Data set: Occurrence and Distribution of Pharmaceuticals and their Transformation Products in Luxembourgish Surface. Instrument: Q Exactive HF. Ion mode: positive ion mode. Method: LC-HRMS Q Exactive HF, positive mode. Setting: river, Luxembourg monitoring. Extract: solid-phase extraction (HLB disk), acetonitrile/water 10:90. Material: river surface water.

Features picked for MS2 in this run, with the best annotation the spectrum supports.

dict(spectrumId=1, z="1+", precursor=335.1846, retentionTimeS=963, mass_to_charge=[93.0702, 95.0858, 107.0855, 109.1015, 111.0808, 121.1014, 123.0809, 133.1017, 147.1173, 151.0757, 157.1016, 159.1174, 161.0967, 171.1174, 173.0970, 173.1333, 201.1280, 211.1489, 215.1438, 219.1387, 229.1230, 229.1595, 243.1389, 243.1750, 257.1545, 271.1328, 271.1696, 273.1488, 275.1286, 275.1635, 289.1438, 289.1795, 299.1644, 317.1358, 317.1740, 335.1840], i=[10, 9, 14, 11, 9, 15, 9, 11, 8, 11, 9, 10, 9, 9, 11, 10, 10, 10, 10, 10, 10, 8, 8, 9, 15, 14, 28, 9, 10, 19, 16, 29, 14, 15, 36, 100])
Ion formula C19H27O5+; adduct and structure open.
Peak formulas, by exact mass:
- 93.0702 C7H9+
- 95.0858 C7H11+
- 107.0855 C8H11+
- 109.1015 C8H13+
- 111.0808 C7H11O+
- 121.1014 C9H13+
- 123.0809 C8H11O+
- 133.1017 C10H13+
- 147.1173 C11H15+
- 151.0757 C9H11O2+
- 157.1016 C12H13+
- 159.1174 C12H15+
- 161.0967 C11H13O+
- 171.1174 C13H15+
- 173.0970 C12H13O+
- 173.1333 C13H17+
- 201.1280 C14H17O+
- 211.1489 C16H19+
- 215.1438 C15H19O+
- 219.1387 C14H19O2+
- 229.1230 C15H17O2+
- 229.1595 C16H21O+
- 243.1389 C16H19O2+
- 243.1750 C17H23O+
- 257.1545 C17H21O2+
- 271.1328 C17H19O3+
- 271.1696 C18H23O2+
- 273.1488 C17H21O3+
- 275.1286 C16H19O4+
- 275.1635 C17H23O3+
- 289.1438 C17H21O4+
- 289.1795 C18H25O3+
- 299.1644 C19H23O3+
- 317.1740 C19H25O4+
- 335.1840 C19H27O5+ precursor

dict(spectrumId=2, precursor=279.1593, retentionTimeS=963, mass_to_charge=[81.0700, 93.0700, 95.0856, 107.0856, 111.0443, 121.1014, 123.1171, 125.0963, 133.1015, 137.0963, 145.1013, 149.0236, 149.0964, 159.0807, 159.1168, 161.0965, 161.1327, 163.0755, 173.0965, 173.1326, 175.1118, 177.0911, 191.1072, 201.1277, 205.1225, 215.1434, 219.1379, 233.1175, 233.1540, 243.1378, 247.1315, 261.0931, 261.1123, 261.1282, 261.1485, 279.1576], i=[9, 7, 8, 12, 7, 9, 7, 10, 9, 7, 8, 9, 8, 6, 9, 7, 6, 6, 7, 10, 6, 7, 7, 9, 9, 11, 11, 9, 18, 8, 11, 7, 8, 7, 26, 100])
Unknown.

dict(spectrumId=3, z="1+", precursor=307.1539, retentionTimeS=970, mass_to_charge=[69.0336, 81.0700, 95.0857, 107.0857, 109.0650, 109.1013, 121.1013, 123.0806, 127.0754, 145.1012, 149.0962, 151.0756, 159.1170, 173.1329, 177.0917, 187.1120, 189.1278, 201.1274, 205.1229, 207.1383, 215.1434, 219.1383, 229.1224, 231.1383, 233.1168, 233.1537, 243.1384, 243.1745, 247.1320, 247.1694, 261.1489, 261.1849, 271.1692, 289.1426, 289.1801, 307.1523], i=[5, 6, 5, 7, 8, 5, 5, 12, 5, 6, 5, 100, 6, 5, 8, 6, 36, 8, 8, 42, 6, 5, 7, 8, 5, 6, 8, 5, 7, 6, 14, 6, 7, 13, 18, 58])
Unknown.

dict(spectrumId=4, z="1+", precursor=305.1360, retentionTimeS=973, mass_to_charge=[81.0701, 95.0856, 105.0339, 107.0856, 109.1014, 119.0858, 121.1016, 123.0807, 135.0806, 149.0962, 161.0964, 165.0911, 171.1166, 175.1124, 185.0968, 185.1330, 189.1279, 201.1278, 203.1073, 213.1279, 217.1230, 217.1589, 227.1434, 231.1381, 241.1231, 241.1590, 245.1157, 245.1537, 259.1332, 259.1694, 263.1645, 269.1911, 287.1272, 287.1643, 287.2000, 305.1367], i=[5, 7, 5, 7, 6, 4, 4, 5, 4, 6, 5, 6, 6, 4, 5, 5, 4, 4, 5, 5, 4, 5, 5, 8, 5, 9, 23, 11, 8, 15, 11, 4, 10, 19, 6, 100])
Likely formula C15H22O5 ([M+Na]+, ion C15H22NaO5+).
Peak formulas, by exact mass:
- 81.0701 C6H9+
- 95.0856 C7H11+
- 105.0339 C7H5O+
- 107.0856 C8H11+
- 109.1014 C8H13+
- 119.0858 C9H11+
- 121.1016 C9H13+
- 123.0807 C8H11O+
- 135.0806 C9H11O+
- 149.0962 C10H13O+
- 161.0964 C11H13O+
- 165.0911 C10H13O2+
- 171.1166 C13H15+
- 175.1124 C12H15O+
- 185.0968 C13H13O+
- 185.1330 C14H17+
- 189.1279 C13H17O+
- 201.1278 C14H17O+
- 203.1073 C13H15O2+
- 213.1279 C15H17O+
- 217.1230 C14H17O2+
- 231.1381 C15H19O2+
- 245.1157 C13H18NaO3+
- 305.1367 C15H22NaO5+ precursor

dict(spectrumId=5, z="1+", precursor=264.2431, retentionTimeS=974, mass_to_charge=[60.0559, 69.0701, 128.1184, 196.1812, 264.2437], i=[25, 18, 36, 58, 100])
Likely formula C16H29N3 ([M+H]+, ion C16H30N3+).
Structure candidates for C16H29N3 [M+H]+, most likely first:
- 1,2,3-tris(3-methylbut-2-enyl)guanidine, CC(C)=CCN=C(NCC=C(C)C)NCC=C(C)C 0.15
- CC(C)=CCNC(=N)N(CC=C(C)C)CC=C(C)C (in silico) 0.04
- none of these 0.81
Peak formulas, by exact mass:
- 69.0701 C5H9+
- 128.1184 C6H14N3+
- 196.1812 C11H22N3+
- 264.2437 C16H30N3+ precursor

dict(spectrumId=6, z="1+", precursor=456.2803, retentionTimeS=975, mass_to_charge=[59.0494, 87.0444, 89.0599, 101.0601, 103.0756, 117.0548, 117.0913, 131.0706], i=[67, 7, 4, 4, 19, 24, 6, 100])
Likely formula C20H38O10 ([M+NH4]+, ion C20H42NO10+).
Peak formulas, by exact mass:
- 59.0494 C3H7O+
- 87.0444 C4H7O2+
- 89.0599 C4H9O2+
- 103.0756 C5H11O2+
- 117.0548 C5H9O3+
- 117.0913 C6H13O2+
- 131.0706 C6H11O3+

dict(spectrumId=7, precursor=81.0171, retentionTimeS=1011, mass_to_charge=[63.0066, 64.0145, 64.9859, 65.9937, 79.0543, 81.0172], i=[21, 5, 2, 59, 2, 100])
No confident match or formula.

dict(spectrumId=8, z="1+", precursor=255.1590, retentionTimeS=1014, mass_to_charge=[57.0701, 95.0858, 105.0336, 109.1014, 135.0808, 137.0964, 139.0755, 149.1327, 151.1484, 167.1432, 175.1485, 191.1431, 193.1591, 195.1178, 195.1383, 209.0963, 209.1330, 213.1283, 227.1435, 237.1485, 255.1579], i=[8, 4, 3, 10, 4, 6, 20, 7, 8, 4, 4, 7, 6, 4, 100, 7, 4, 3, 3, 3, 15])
Ion formula C14H23O4+; adduct and structure open.
Peak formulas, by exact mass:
- 57.0701 C4H9+
- 109.1014 C8H13+
- 137.0964 C9H13O+
- 139.0755 C8H11O2+
- 149.1327 C11H17+
- 151.1484 C11H19+
- 191.1431 C13H19O+
- 193.1591 C13H21O+
- 195.1383 C12H19O2+
- 255.1579 C14H23O4+ precursor

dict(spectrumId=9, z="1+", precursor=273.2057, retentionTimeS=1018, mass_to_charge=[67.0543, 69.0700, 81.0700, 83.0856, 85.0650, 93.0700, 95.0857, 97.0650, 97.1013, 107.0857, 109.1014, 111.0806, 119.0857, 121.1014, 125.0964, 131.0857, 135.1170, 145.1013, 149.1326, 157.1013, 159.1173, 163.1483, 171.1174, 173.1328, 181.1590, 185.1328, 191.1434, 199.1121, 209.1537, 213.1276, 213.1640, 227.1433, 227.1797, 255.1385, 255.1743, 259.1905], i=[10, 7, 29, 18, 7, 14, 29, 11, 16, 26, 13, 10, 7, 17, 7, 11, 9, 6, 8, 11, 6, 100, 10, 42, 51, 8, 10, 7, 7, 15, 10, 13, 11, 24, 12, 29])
Likely formula C15H28O4 ([M+H]+, ion C15H29O4+). Class: Fatty Acyls.
Structure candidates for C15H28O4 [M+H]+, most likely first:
- Dimethyl brassylate, COC(=O)CCCCCCCCCCCC(=O)OC 0.15
- none of these 0.85
Peak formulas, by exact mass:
- 67.0543 C5H7+
- 69.0700 C5H9+
- 81.0700 C6H9+
- 83.0856 C6H11+
- 85.0650 C5H9O+
- 93.0700 C7H9+
- 95.0857 C7H11+
- 97.0650 C6H9O+
- 97.1013 C7H13+
- 107.0857 C8H11+
- 109.1014 C8H13+
- 111.0806 C7H11O+
- 119.0857 C9H11+
- 121.1014 C9H13+
- 125.0964 C8H13O+
- 131.0857 C10H11+
- 135.1170 C10H15+
- 145.1013 C11H13+
- 149.1326 C11H17+
- 157.1013 C12H13+
- 159.1173 C12H15+
- 163.1483 C12H19+
- 171.1174 C13H15+
- 173.1328 C13H17+
- 181.1590 C12H21O+
- 185.1328 C14H17+
- 191.1434 C13H19O+
- 209.1537 C13H21O2+
- 259.1905 C14H27O4+

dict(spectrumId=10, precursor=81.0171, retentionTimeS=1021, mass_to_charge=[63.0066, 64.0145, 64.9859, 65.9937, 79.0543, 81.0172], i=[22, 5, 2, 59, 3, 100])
Unknown.

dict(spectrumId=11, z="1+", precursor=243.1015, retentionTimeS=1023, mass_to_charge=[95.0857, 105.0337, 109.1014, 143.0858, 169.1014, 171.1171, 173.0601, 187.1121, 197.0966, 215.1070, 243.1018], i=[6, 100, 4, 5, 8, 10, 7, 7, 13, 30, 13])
Ion formula C15H15O3+; adduct and structure open.
Peak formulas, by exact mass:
- 95.0857 C7H11+
- 105.0337 C7H5O+
- 143.0858 C11H11+
- 169.1014 C13H13+
- 171.1171 C13H15+
- 173.0601 C11H9O2+
- 187.1121 C13H15O+
- 197.0966 C14H13O+
- 215.1070 C14H15O2+
- 243.1018 C15H15O3+ precursor

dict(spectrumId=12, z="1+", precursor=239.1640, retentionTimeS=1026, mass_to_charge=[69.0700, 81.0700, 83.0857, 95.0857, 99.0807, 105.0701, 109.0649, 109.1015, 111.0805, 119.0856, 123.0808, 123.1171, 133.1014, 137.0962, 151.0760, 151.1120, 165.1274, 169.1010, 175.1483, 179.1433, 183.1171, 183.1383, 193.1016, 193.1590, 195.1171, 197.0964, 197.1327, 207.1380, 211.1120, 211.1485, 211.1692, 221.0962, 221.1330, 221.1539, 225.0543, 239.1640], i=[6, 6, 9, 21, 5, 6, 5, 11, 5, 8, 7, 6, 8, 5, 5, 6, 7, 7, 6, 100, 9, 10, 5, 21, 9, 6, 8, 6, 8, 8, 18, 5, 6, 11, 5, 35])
Ion formula C14H23O3+; adduct and structure open.
Peak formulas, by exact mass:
- 69.0700 C5H9+
- 81.0700 C6H9+
- 83.0857 C6H11+
- 95.0857 C7H11+
- 99.0807 C6H11O+
- 105.0701 C8H9+
- 109.0649 C7H9O+
- 109.1015 C8H13+
- 111.0805 C7H11O+
- 119.0856 C9H11+
- 123.0808 C8H11O+
- 123.1171 C9H15+
- 133.1014 C10H13+
- 137.0962 C9H13O+
- 151.0760 C9H11O2+
- 151.1120 C10H15O+
- 165.1274 C11H17O+
- 169.1010 C13H13+
- 175.1483 C13H19+
- 179.1433 C12H19O+
- 183.1383 C11H19O2+
- 193.1590 C13H21O+
- 207.1380 C13H19O2+
- 211.1692 C13H23O2+
- 221.1539 C14H21O2+
- 239.1640 C14H23O3+ precursor

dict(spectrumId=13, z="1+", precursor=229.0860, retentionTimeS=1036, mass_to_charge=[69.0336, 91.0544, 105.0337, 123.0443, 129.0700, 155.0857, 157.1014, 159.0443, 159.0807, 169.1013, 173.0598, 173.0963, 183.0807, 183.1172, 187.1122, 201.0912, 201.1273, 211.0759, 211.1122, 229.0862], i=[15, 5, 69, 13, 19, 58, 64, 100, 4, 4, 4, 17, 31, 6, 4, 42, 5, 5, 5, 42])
Ion formula C14H13O3+; adduct and structure open.
Peak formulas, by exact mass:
- 69.0336 C4H5O+
- 91.0544 C7H7+
- 105.0337 C7H5O+
- 123.0443 C7H7O2+
- 129.0700 C10H9+
- 155.0857 C12H11+
- 157.1014 C12H13+
- 159.0443 C10H7O2+
- 173.0963 C12H13O+
- 183.0807 C13H11O+
- 201.0912 C13H13O2+
- 211.0759 C14H11O2+
- 229.0862 C14H13O3+ precursor

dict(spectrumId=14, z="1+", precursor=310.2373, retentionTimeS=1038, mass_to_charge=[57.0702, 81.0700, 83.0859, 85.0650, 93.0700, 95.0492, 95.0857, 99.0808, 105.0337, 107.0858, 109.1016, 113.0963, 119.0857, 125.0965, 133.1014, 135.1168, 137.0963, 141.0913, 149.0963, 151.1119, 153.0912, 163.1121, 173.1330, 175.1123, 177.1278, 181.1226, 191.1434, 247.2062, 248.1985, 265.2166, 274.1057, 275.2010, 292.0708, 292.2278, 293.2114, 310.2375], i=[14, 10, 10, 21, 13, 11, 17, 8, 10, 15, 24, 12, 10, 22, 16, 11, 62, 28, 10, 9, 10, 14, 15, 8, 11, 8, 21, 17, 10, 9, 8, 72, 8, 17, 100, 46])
Ion formula C18H32NO3+; adduct and structure open.
Peak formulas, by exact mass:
- 57.0702 C4H9+
- 81.0700 C6H9+
- 83.0859 C6H11+
- 85.0650 C5H9O+
- 93.0700 C7H9+
- 95.0492 C6H7O+
- 95.0857 C7H11+
- 99.0808 C6H11O+
- 105.0337 C7H5O+
- 107.0858 C8H11+
- 109.1016 C8H13+
- 113.0963 C7H13O+
- 119.0857 C9H11+
- 125.0965 C8H13O+
- 133.1014 C10H13+
- 135.1168 C10H15+
- 137.0963 C9H13O+
- 141.0913 C8H13O2+
- 149.0963 C10H13O+
- 151.1119 C10H15O+
- 153.0912 C9H13O2+
- 163.1121 C11H15O+
- 177.1278 C12H17O+
- 181.1226 C11H17O2+
- 191.1434 C13H19O+
- 247.2062 C17H27O+
- 265.2166 C17H29O2+
- 275.2010 C18H27O2+
- 292.2278 C18H30NO2+
- 293.2114 C18H29O3+
- 310.2375 C18H32NO3+ precursor

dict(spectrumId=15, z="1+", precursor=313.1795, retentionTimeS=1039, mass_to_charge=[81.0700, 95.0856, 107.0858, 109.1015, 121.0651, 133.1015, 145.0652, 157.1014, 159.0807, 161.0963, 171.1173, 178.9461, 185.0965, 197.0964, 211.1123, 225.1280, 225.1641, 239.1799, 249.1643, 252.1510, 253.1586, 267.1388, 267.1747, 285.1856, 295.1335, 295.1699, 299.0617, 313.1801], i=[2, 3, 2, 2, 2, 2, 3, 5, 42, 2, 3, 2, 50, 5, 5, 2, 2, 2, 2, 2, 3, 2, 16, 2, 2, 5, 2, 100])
Ion formula C20H25O3+; adduct and structure open. Class: Prenol lipids.
Peak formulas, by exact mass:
- 95.0856 C7H11+
- 107.0858 C8H11+
- 121.0651 C8H9O+
- 145.0652 C10H9O+
- 157.1014 C12H13+
- 159.0807 C11H11O+
- 161.0963 C11H13O+
- 171.1173 C13H15+
- 185.0965 C13H13O+
- 197.0964 C14H13O+
- 211.1123 C15H15O+
- 239.1799 C18H23+
- 249.1643 C19H21+
- 253.1586 C18H21O+
- 267.1388 C18H19O2+
- 267.1747 C19H23O+
- 295.1699 C20H23O2+
- 313.1801 C20H25O3+ precursor

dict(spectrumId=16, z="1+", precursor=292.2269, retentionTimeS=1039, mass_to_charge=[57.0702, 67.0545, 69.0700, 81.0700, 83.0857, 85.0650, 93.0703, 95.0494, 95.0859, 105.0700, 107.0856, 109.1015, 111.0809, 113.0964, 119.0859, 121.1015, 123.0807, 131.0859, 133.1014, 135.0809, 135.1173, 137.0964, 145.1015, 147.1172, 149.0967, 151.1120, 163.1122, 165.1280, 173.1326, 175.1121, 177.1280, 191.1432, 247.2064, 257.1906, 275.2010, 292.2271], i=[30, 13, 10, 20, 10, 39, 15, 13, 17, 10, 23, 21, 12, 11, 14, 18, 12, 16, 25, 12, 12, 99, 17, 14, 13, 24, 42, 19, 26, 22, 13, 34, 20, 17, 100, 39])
Best ion formula, uncertain: C18H30NO2+. Co-elutes with 14, which gives this ion as a fragment: possibly formed in the source.
Peak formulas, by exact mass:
- 57.0702 C4H9+
- 67.0545 C5H7+
- 69.0700 C5H9+
- 81.0700 C6H9+
- 83.0857 C6H11+
- 85.0650 C5H9O+
- 93.0703 C7H9+
- 95.0494 C6H7O+
- 95.0859 C7H11+
- 105.0700 C8H9+
- 107.0856 C8H11+
- 109.1015 C8H13+
- 111.0809 C7H11O+
- 113.0964 C7H13O+
- 119.0859 C9H11+
- 121.1015 C9H13+
- 123.0807 C8H11O+
- 131.0859 C10H11+
- 133.1014 C10H13+
- 135.0809 C9H11O+
- 135.1173 C10H15+
- 137.0964 C9H13O+
- 145.1015 C11H13+
- 147.1172 C11H15+
- 149.0967 C10H13O+
- 151.1120 C10H15O+
- 163.1122 C11H15O+
- 165.1280 C11H17O+
- 173.1326 C13H17+
- 175.1121 C12H15O+
- 177.1280 C12H17O+
- 191.1432 C13H19O+
- 247.2064 C17H27O+
- 257.1906 C18H25O+
- 275.2010 C18H27O2+
- 292.2271 C18H30NO2+ precursor

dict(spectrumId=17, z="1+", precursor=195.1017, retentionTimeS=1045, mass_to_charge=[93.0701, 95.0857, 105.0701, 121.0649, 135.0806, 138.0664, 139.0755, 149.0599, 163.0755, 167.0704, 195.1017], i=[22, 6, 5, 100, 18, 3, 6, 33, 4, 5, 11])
Level 3: related to the [M+H-H2O]+ ion of Genipin, COC(=O)C1=COC(O)C2C(CO)=CCC12, with +H2 -O (-13.9793 Da). Ion formula C11H15O3+. The link is tentative.
Peak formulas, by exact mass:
- 93.0701 C7H9+
- 95.0857 C7H11+
- 105.0701 C8H9+
- 121.0649 C8H9O+
- 135.0806 C9H11O+
- 149.0599 C9H9O2+
- 163.0755 C10H11O2+
- 167.0704 C9H11O3+
- 195.1017 C11H15O3+ precursor

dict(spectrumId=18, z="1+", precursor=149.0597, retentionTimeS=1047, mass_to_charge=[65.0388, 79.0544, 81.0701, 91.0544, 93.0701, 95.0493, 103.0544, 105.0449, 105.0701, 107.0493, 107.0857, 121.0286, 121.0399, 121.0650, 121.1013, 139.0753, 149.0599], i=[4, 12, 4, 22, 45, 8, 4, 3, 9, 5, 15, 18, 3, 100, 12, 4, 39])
Ion formula C9H9O2+; adduct and structure open.
Peak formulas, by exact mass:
- 79.0544 C6H7+
- 91.0544 C7H7+
- 93.0701 C7H9+
- 95.0493 C6H7O+
- 105.0701 C8H9+
- 107.0493 C7H7O+
- 121.0286 C7H5O2+
- 121.0650 C8H9O+
- 149.0599 C9H9O2+ precursor
